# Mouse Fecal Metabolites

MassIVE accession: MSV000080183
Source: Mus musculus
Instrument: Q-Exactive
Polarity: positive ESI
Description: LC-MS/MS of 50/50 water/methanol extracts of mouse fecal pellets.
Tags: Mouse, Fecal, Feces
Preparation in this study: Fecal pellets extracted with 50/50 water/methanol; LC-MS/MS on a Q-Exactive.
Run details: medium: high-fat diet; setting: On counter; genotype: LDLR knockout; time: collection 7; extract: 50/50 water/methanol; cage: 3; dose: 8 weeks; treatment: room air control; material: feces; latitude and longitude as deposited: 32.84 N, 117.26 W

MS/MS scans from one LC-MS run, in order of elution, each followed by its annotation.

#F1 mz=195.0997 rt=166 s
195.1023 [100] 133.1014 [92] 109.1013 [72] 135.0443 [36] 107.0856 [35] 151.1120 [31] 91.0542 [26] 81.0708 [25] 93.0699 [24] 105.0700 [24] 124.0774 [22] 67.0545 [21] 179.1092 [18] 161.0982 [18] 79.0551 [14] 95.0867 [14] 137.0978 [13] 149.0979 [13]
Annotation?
Composition C11H15O3+; not identified further. (p = 0.92).
Fragment ions: 195.1023: C11H15O3+ precursor; 151.1120: C10H15O+ loss of CO2; 135.0443: C8H7O2+ loss of C3H8O; 133.1014: C10H13+ loss of CH2O3; 109.1013: C8H13+ loss of C3H2O3; 107.0856: C8H11+ loss of C3H4O3; 105.0700: C8H9+ loss of C3H6O3; 93.0699: C7H9+ loss of C4H6O3; 91.0542: C7H7+ loss of C4H8O3; 81.0708: C6H9+ loss of C5H6O3; 79.0551: C6H7+ loss of C5H8O3; 67.0545: C5H7+ loss of C6H8O3

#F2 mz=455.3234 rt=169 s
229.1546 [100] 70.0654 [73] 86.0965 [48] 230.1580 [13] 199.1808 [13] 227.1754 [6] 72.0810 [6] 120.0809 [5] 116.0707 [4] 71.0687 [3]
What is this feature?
Composition C23H43N4O5+; not identified further. Likely class: Polypeptides. (p = 1.00).
Fragment ions: 229.1546: C11H21N2O3+; 227.1754: C12H23N2O2+; 199.1808: C11H23N2O+; 120.0809: C8H10N+; 86.0965: C5H12N+; 72.0810: C4H10N+; 70.0654: C4H8N+

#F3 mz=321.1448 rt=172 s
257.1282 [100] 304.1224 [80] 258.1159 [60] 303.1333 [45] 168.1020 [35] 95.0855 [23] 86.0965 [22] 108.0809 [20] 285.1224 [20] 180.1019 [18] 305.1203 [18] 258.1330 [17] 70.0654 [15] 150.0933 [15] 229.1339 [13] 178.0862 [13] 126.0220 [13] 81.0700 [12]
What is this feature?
Composition C16H21N2O5+; not identified further. (p = 0.95).
Fragment ions: 303.1333: C16H19N2O4+ loss of H2O; 285.1224: C16H17N2O3+ loss of 2 H2O; 257.1282: C15H17N2O2+ loss of CH2O2 + H2O; 229.1339: C14H17N2O+ loss of C2H4O4; 180.1019: C10H14NO2+ loss of C6H7NO3; 178.0862: C10H12NO2+ loss of C6H9NO3; 168.1020: C9H14NO2+ loss of C7H7NO3; 108.0809: C7H10N+; 95.0855: C7H11+; 86.0965: C5H12N+; 81.0700: C6H9+; 70.0654: C4H8N+

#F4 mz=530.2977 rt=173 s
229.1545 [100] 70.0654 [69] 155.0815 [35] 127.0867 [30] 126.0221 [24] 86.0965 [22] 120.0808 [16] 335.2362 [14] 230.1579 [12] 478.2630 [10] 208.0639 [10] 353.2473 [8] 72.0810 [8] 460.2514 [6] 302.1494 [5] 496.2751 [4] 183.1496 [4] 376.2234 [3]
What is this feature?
Likely formula C27H39N5O6 ([M+H]+, ion C27H40N5O6+). Likely class: Polypeptides. (p = 0.95).
Structure candidates for C27H39N5O6 [M+H]+, most likely first: 0.49 CCC(C)C(NC(=O)C1CCCN1C(=O)C(Cc1ccccc1)NC(=O)C1CCCN1C(=O)CN)C(=O)O; 0.21 CC(C)CC(NC(=O)C1CCCN1C(=O)C(Cc1ccccc1)NC(=O)C1CCCN1C(=O)CN)C(=O)O; 0.30 not listed
Fragment ions: 478.2630: C23H36N5O6+ loss of C4H4; 353.2473: C24H33O2+ loss of C3H7N5O4; 335.2362: C24H31O+ loss of C3H9N5O5; 302.1494: C16H20N3O3+; 229.1545: C11H21N2O3+; 155.0815: C7H11N2O2+; 127.0867: C6H11N2O+; 120.0808: C8H10N+; 86.0965: C5H12N+; 72.0810: C4H10N+; 70.0654: C4H8N+

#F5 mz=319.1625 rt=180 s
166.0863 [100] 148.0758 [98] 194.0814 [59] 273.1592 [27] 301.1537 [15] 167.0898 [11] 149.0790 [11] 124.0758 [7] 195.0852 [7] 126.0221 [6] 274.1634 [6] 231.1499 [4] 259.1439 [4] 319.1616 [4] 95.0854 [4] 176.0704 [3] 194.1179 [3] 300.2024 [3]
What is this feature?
No annotation.

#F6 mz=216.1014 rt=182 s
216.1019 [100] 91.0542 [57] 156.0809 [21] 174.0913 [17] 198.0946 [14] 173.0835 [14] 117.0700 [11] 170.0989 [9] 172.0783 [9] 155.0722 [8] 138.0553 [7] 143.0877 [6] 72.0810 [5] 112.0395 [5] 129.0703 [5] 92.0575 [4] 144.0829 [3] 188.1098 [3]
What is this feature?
Composition C13H14NO2+; not identified further. (p = 0.99).
Fragment ions: 216.1019: C13H14NO2+ precursor; 174.0913: C11H12NO+ loss of C2H2O; 173.0835: C11H11NO+•; 156.0809: C11H10N+ loss of C2H4O2; 155.0722: C11H9N+•; 138.0553: C7H8NO2+ loss of C6H6; 129.0703: C10H9+ loss of C3H5NO2; 117.0700: C9H9+ loss of C4H5NO2; 112.0395: C5H6NO2+ loss of C8H8; 91.0542: C7H7+ loss of C6H7NO2

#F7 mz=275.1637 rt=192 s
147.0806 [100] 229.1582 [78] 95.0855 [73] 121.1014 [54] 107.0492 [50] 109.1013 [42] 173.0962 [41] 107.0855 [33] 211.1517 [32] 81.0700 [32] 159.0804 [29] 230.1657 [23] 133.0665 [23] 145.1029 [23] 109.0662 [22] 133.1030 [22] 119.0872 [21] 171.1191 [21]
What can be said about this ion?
No confident match or formula.

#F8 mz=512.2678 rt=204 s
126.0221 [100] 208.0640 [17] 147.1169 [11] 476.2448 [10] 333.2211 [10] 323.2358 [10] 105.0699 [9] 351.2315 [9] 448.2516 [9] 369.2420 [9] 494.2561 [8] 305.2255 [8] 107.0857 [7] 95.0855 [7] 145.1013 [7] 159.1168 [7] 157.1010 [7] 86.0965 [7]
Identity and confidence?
Level 3: related to the [M+H-H2O]+ ion of (((3a,4b,7a)-3,4,7-trihydroxy-24-oxocholan-24-yl)amino)ethanesulfonic acid, CC(CCC(=O)NCCS(=O)(=O)O)C1CCC2C3C(O)CC4C(O)C(O)CCC4(C)C3CCC12C, with +O -H2 (+13.9793 Da). 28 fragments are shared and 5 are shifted. That gives C26H42NO7S+. The scaffold is a hypothesis.
Fragment ions: 351.2315: C24H31O2+ loss of C2H11NO5S; 333.2211: C24H29O+ loss of C2H13NO6S; 208.0640: C7H14NO4S+; 159.1168: C12H15+; 157.1010: C12H13+; 147.1169: C11H15+; 145.1013: C11H13+; 126.0221: C2H8NO3S+; 107.0857: C8H11+; 105.0699: C8H9+; 95.0855: C7H11+

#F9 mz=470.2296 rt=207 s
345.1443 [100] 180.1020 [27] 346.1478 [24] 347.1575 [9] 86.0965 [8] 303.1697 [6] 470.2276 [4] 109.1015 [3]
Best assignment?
Unassigned.

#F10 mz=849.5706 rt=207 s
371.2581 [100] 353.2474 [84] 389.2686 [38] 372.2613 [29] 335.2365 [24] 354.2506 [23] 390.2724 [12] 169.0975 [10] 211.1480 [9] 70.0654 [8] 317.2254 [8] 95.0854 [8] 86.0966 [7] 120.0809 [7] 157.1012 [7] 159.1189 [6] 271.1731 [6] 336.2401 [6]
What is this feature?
Composition C48H81O12+; not identified further. Likely class: Steroids and steroid derivatives. (p = 1.00).
Structure candidates for C24H40O6 [2M+H]+, most likely first: 0.30 CC(CCC(=O)O)C1CCC2C3C(O)C(O)C4CC(O)CCC4(C)C3CC(O)C12C; 0.07 1beta-Hydroxycholic acid, CC(CCC(=O)O)C1CCC2C3C(O)CC4CC(O)CC(O)C4(C)C3CC(O)C12C; 0.06 2b-Hydroxycholate, CC(CCC(=O)O)C1CCC2C3C(O)CC4CC(O)C(O)CC4(C)C3CC(O)C12C; 0.04 CC(CCC(=O)O)C1CCC2C3C(O)CC4(O)CC(O)CCC4(C)C3CC(O)C12C; 0.53 not listed
Fragment ions: 389.2686: C24H37O4+; 371.2581: C24H35O3+; 353.2474: C24H33O2+; 335.2365: C24H31O+; 317.2254: C24H29+; 211.1480: C16H19+; 157.1012: C12H13+; 95.0854: C7H11+

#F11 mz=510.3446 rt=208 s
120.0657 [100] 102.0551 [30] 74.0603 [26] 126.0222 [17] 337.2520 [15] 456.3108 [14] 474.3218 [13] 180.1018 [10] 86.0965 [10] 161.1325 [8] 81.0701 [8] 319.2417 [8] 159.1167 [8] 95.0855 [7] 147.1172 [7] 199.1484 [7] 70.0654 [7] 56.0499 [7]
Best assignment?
Likely formula C28H47NO7 ([M+H]+, ion C28H48NO7+). Likely class: Steroids and steroid derivatives. (p = 0.86).
Structure candidates for C28H47NO7 [M+H]+, most likely first: 0.08 Thr-bMCA, CC(O)C(NC(=O)CCC(C)C1CCC2C3C(O)C(O)C4CC(O)CCC4(C)C3CCC12C)C(=O)O (in silico); 0.05 Thr-CA, CC(O)C(NC(=O)CCC(C)C1CCC2C3C(O)CC4CC(O)CCC4(C)C3CC(O)C12C)C(=O)O; 0.87 not listed
Fragment ions: 474.3218: C28H44NO5+ loss of 2 H2O; 456.3108: C28H42NO4+ loss of 3 H2O; 199.1484: C15H19+; 180.1018: C10H14NO2+; 161.1325: C12H17+; 159.1167: C12H15+; 147.1172: C11H15+; 120.0657: C4H10NO3+; 102.0551: C4H8NO2+; 95.0855: C7H11+; 86.0965: C5H12N+; 81.0701: C6H9+; 74.0603: C3H8NO+; 70.0654: C4H8N+; 56.0499: C3H6N+

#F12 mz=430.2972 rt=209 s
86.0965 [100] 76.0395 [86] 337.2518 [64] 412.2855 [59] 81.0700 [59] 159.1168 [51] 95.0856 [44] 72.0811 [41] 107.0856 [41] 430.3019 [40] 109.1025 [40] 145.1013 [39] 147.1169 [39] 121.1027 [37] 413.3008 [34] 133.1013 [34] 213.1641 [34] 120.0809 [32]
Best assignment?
Composition C26H40NO4+; not identified further. Likely class: Steroids and steroid derivatives. (p = 1.00).
Fragment ions: 412.2855: C26H38NO3+ loss of H2O; 337.2518: C24H33O+ loss of C2H7NO3; 213.1641: C16H21+; 159.1168: C12H15+; 147.1169: C11H15+; 145.1013: C11H13+; 133.1013: C10H13+; 120.0809: C8H10N+; 107.0856: C8H11+; 95.0856: C7H11+; 86.0965: C5H12N+; 81.0700: C6H9+; 76.0395: C2H6NO2+; 72.0811: C4H10N+

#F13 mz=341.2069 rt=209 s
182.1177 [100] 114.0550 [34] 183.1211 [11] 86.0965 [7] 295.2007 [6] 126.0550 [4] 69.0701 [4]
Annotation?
Likely formula C17H28N2O5 ([M+H]+, ion C17H29N2O5+). Likely class: Carboxylic acids and derivatives. (p = 0.88).
Fragment ions: 295.2007: C16H27N2O3+ loss of CH2O2; 182.1177: C10H16NO2+ loss of C7H13NO3; 126.0550: C6H8NO2+; 114.0550: C5H8NO2+; 86.0965: C5H12N+

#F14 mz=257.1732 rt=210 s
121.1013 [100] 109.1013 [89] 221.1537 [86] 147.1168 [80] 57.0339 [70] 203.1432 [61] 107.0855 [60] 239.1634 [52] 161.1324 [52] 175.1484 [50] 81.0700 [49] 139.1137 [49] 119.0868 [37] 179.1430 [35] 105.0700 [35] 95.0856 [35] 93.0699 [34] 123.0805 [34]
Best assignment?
Likely formula C14H24O4 ([M+H]+, ion C14H25O4+). (p = 0.93).
Fragment ions: 239.1634: C14H23O3+ loss of H2O; 221.1537: C14H21O2+ loss of 2 H2O; 203.1432: C14H19O+ loss of 3 H2O; 179.1430: C12H19O+ loss of C2H6O3; 175.1484: C13H19+ loss of CH6O4; 161.1324: C12H17+ loss of C2H8O4; 147.1168: C11H15+ loss of C3H10O4; 123.0805: C8H11O+ loss of C6H14O3; 121.1013: C9H13+ loss of C5H12O4; 109.1013: C8H13+ loss of C6H12O4; 107.0855: C8H11+ loss of C6H14O4; 105.0700: C8H9+ loss of C6H16O4; 95.0856: C7H11+ loss of C7H14O4; 93.0699: C7H9+ loss of C7H16O4; 81.0700: C6H9+ loss of C8H16O4; 57.0339: C3H5O+

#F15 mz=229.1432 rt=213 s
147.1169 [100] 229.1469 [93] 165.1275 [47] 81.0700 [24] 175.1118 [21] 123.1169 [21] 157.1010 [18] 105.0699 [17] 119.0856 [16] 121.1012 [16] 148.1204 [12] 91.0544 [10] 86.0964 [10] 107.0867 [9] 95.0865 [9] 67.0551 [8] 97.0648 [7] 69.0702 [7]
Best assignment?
No annotation.

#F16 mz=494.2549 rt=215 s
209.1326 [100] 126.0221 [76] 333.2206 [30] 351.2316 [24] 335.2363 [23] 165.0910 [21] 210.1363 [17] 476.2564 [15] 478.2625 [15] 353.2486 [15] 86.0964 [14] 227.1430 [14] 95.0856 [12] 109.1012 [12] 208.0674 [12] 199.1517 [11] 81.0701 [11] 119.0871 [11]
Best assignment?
Ion formula probably C26H40NO6S+. (p = 0.53).
Fragment ions: 351.2316: C24H31O2+ loss of C2H9NO4S; 335.2363: C24H31O+ loss of C2H9NO5S; 333.2206: C24H29O+ loss of C2H11NO5S; 227.1430: C16H19O+; 209.1326: C16H17+; 199.1517: C12H23S+; 165.0910: C10H13O2+; 126.0221: C2H8NO3S+; 109.1012: C8H13+; 95.0856: C7H11+; 86.0964: C5H12N+; 81.0701: C6H9+

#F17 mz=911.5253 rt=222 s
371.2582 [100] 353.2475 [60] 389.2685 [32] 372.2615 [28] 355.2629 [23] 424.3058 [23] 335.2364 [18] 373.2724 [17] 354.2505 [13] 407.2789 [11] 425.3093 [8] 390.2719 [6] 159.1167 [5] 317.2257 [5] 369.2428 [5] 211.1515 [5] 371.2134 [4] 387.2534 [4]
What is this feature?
Not annotated.

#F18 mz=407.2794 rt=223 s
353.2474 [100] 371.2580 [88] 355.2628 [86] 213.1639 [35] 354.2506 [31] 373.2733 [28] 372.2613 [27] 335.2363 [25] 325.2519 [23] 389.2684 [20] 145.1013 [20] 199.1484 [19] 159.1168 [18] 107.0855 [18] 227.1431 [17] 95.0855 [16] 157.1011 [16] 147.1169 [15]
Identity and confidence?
Level 3: C24H38O5 | [M+H]+ | 3-alpha-7-beta-12-keto or isomer | CC12C(=O)CC3C(C(O)CC4CC(O)CCC43C)C1CCC2C(C)CCC(=O)O. Class: Lipids and lipid-like molecules / Steroids and steroid derivatives.
Fragment ions: 389.2684: C24H37O4+ loss of H2O; 371.2580: C24H35O3+ loss of 2 H2O; 353.2474: C24H33O2+ loss of 3 H2O; 335.2363: C24H31O+ loss of H8O4; 325.2519: C23H33O+ loss of CH6O4; 213.1639: C16H21+ loss of C8H18O5; 199.1484: C15H19+; 159.1168: C12H15+; 157.1011: C12H13+; 147.1169: C11H15+; 145.1013: C11H13+; 107.0855: C8H11+

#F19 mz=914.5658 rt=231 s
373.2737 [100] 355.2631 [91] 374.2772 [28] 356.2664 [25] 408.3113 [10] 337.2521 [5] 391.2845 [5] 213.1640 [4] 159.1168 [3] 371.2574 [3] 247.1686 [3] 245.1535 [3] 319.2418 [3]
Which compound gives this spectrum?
Unassigned.

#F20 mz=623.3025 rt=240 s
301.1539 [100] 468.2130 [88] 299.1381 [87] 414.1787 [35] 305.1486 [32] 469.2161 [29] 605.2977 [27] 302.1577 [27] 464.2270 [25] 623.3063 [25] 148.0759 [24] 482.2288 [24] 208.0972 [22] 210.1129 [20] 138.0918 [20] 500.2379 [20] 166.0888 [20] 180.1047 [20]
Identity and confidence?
Likely formula C33H42N4O8 ([M+H]+, ion C33H43N4O8+). Likely class: Tetrapyrroles and derivatives. (p = 0.93).
Fragment ions: 623.3063: C33H43N4O8+ precursor; 605.2977: C33H41N4O7+ loss of H2O; 500.2379: C26H34N3O7+ loss of C7H9NO; 482.2288: C26H32N3O6+ loss of C7H11NO2; 468.2130: C25H30N3O6+ loss of C8H13NO2; 464.2270: C24H34NO8+ loss of C9H9N3; 305.1486: C16H21N2O4+; 301.1539: C17H21N2O3+; 299.1381: C17H19N2O3+; 210.1129: C11H16NO3+; 208.0972: C11H14NO3+; 148.0759: C9H10NO+; 138.0918: C8H12NO+

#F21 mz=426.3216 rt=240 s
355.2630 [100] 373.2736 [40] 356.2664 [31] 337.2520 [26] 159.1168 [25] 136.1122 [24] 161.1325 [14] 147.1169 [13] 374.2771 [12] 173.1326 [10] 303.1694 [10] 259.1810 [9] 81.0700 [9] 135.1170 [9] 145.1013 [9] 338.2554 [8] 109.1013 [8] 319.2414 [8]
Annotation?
Composition C24H44NO5+; not identified further. Likely class: Steroids and steroid derivatives. (p = 1.00).
Fragment ions: 373.2736: C24H37O3+ loss of 2 H2O + NH3; 355.2630: C24H35O2+ loss of H9NO3; 337.2520: C24H33O+ loss of H11NO4; 173.1326: C13H17+; 161.1325: C12H17+; 159.1168: C12H15+; 147.1169: C11H15+; 145.1013: C11H13+; 135.1170: C10H15+; 109.1013: C8H13+; 81.0700: C6H9+

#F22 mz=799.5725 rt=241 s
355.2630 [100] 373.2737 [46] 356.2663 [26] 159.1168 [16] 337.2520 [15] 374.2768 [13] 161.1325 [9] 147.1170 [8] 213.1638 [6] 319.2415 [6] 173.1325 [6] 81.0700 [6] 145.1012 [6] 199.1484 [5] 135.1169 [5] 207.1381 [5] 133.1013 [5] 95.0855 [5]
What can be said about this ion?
Composition C48H79O9+; not identified further. Another ion of the same compound would help confirm this. (p = 0.93).
Fragment ions: 373.2737: C24H37O3+; 355.2630: C24H35O2+; 337.2520: C24H33O+; 319.2415: C24H31+; 213.1638: C16H21+; 207.1381: C13H19O2+; 199.1484: C15H19+; 173.1325: C13H17+; 161.1325: C12H17+; 159.1168: C12H15+; 147.1170: C11H15+; 145.1012: C11H13+; 135.1169: C10H15+; 133.1013: C10H13+; 95.0855: C7H11+; 81.0700: C6H9+

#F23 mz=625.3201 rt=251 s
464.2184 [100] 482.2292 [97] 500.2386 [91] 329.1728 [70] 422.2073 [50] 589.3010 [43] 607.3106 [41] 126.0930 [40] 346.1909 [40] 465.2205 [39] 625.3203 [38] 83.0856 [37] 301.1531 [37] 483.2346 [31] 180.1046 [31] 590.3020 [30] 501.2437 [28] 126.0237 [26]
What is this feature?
Likely formula C33H44N4O8 ([M+H]+, ion C33H45N4O8+). Likely class: Tetrapyrroles and derivatives. (p = 0.96).
Fragment ions: 625.3203: C33H45N4O8+ precursor; 607.3106: C33H43N4O7+ loss of H2O; 589.3010: C33H41N4O6+ loss of 2 H2O; 500.2386: C26H34N3O7+ loss of C7H11NO; 482.2292: C26H32N3O6+ loss of C7H13NO2; 464.2184: C26H30N3O5+ loss of C7H15NO3; 422.2073: C24H28N3O4+; 346.1909: C22H24N3O+; 301.1531: C17H21N2O3+; 83.0856: C6H11+

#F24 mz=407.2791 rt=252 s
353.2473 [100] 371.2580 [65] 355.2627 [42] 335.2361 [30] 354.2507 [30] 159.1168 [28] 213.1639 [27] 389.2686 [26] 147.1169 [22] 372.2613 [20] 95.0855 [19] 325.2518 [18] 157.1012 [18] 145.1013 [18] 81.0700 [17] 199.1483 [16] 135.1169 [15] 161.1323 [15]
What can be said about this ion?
Formula C24H38O5, ion [M+H]+. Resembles 3-alpha-7-beta-12-keto (CC(CCC(=O)O)C1CCC2C3C(O)CC4CC(O)CCC4(C)C3CC(=O)C12C) but not peak for peak; possibly an isomer. (Lipids and lipid-like molecules / Steroids and steroid derivatives).
Fragment ions: 389.2686: C24H37O4+ loss of H2O; 371.2580: C24H35O3+ loss of 2 H2O; 353.2473: C24H33O2+ loss of 3 H2O; 335.2361: C24H31O+ loss of H8O4; 325.2518: C23H33O+ loss of CH6O4; 213.1639: C16H21+ loss of C8H18O5; 199.1483: C15H19+; 161.1323: C12H17+; 159.1168: C12H15+; 157.1012: C12H13+; 147.1169: C11H15+; 145.1013: C11H13+; 135.1169: C10H15+; 95.0855: C7H11+; 81.0700: C6H9+

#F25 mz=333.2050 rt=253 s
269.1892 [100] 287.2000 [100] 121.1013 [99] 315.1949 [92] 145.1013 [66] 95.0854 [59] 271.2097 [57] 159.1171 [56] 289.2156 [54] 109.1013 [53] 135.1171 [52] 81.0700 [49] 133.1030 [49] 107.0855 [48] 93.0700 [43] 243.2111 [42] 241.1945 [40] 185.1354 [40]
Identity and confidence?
Unassigned.

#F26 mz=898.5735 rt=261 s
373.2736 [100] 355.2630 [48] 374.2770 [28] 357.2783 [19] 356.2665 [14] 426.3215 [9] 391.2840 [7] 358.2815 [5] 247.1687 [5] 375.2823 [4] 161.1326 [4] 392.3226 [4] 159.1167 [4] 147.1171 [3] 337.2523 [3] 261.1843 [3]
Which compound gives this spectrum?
Not annotated.

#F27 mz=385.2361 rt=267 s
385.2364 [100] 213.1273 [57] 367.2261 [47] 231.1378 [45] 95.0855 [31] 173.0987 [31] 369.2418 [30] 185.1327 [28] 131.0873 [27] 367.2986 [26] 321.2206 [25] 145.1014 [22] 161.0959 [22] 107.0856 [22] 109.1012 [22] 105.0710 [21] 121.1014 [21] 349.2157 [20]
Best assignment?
Composition C24H33O4+; not identified further. (p = 1.00).
Fragment ions: 385.2364: C24H33O4+ precursor; 367.2261: C24H31O3+ loss of H2O; 349.2157: C24H29O2+ loss of 2 H2O; 321.2206: C23H29O+ loss of CH2O2 + H2O; 231.1378: C15H19O2+ loss of C9H14O2; 213.1273: C15H17O+ loss of C9H16O3; 185.1327: C14H17+; 161.0959: C11H13O+; 145.1014: C11H13+; 121.1014: C9H13+; 109.1012: C8H13+; 107.0856: C8H11+; 95.0855: C7H11+

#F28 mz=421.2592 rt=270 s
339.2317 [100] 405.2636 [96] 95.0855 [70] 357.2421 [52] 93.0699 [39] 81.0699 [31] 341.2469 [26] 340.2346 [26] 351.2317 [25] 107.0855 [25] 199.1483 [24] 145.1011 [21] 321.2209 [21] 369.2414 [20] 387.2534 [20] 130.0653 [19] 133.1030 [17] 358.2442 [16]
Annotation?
Composition C24H37O6+; not identified further. Likely class: Steroids and steroid derivatives. (p = 1.00).
Fragment ions: 357.2421: C23H33O3+ loss of CH2O2 + H2O; 341.2469: C23H33O2+ loss of CH4O4; 339.2317: C23H31O2+ loss of CH6O4; 321.2209: C23H29O+ loss of CH8O5; 199.1483: C15H19+; 145.1011: C11H13+; 107.0855: C8H11+; 95.0855: C7H11+; 93.0699: C7H9+; 81.0699: C6H9+

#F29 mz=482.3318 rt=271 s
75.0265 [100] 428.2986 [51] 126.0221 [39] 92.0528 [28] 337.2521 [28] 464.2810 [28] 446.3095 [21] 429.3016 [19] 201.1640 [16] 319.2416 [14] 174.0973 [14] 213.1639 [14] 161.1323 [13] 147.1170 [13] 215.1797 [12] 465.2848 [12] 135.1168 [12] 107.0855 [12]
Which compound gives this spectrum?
Likely formula C27H47NO4S ([M+H]+, ion C27H48NO4S+). Likely class: Steroids and steroid derivatives. (p = 0.97).
Structure candidates for C27H47NO4S [M+H]+, most likely first: 0.47 CSCCNC(=O)CCC(C)C1CCC2C3C(O)CC4CC(O)CCC4(C)C3CC(O)C12C; 0.17 CSCCNC(=O)CCC(C)C1CCC2C3C(O)C(O)C4CC(O)CCC4(C)C3CCC12C; 0.36 not listed
Fragment ions: 446.3095: C27H44NO2S+ loss of 2 H2O; 428.2986: C27H42NOS+ loss of 3 H2O; 337.2521: C24H33O+ loss of C3H15NO3S; 319.2416: C24H31+ loss of C3H17NO4S; 215.1797: C16H23+; 213.1639: C16H21+; 201.1640: C15H21+; 161.1323: C12H17+; 147.1170: C11H15+; 135.1168: C10H15+; 126.0221: C2H8NO3S+; 107.0855: C8H11+; 92.0528: C3H10NS+; 75.0265: C3H7S+
